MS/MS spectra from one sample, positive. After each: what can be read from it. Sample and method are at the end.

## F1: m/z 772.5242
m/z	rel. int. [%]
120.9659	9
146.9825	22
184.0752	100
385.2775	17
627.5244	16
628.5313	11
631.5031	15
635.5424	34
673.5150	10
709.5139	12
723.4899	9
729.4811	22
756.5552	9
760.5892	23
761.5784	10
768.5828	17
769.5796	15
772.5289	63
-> The ion is C43H76NNaO7P+. Likely class: Glycerophospholipids. Another ion of the same compound would help confirm this. Estimated probability 0.97. Observed at 710 s.

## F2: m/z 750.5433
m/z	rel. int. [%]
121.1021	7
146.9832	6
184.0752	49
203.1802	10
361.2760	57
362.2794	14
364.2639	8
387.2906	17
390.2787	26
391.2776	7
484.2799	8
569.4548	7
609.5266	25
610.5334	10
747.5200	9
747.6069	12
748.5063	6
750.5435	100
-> The ion is C43H77NO7P+. Likely class: Glycerophospholipids. Estimated probability 1.00. Observed at 711 s.

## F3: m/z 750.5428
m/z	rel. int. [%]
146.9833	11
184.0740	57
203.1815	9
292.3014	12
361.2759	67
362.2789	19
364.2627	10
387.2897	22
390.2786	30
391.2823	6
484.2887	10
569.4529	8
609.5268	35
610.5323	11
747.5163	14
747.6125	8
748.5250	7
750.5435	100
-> The ion is C43H77NO7P+. Estimated probability 1.00. Observed at 712 s.

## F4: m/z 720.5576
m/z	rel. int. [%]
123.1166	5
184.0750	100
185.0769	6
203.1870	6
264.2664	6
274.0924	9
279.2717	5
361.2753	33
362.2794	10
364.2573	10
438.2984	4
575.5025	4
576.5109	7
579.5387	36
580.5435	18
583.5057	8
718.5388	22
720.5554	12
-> The ion is C39H79NO8P+. Likely class: Glycerophospholipids. Estimated probability 0.92. Observed at 716 s.

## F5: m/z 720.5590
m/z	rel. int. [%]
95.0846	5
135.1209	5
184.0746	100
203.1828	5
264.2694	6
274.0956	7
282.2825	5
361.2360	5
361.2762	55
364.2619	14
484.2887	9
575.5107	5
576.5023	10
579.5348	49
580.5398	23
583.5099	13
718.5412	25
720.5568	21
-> The ion is C39H79NO8P+. Likely class: Glycerophospholipids. Estimated probability 0.92. Observed at 718 s.

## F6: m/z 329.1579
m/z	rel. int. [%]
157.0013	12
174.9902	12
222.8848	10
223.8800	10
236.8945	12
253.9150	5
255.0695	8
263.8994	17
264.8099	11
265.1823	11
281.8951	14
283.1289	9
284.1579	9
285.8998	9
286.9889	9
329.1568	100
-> Unassigned. Observed at 718 s.

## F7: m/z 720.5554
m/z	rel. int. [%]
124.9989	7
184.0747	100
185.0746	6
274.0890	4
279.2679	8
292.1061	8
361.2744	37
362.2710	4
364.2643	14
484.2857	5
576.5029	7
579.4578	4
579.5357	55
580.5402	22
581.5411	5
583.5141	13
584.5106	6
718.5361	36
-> The ion is C39H79NO8P+. Likely class: Glycerophospholipids. Estimated probability 0.98. Observed at 719 s.

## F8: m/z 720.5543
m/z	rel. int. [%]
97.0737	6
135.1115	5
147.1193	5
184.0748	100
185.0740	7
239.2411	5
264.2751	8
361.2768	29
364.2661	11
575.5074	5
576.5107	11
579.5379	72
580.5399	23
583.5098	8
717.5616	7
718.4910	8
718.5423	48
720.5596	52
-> The ion is C39H79NO8P+. Likely class: Glycerophospholipids. Estimated probability 0.99. Observed at 724 s.

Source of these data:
Species: Mus musculus
MS platform: Bruker impact HD (Q-TOF)
Run details: material: fetal brain; time: embryonic day 17.5
Data set: Maternal and fetal metabolites during MIA (mouse) Streptomycin/control E17.5
Tags: microbiome, fetomaternal, pregnancy, antibiotics
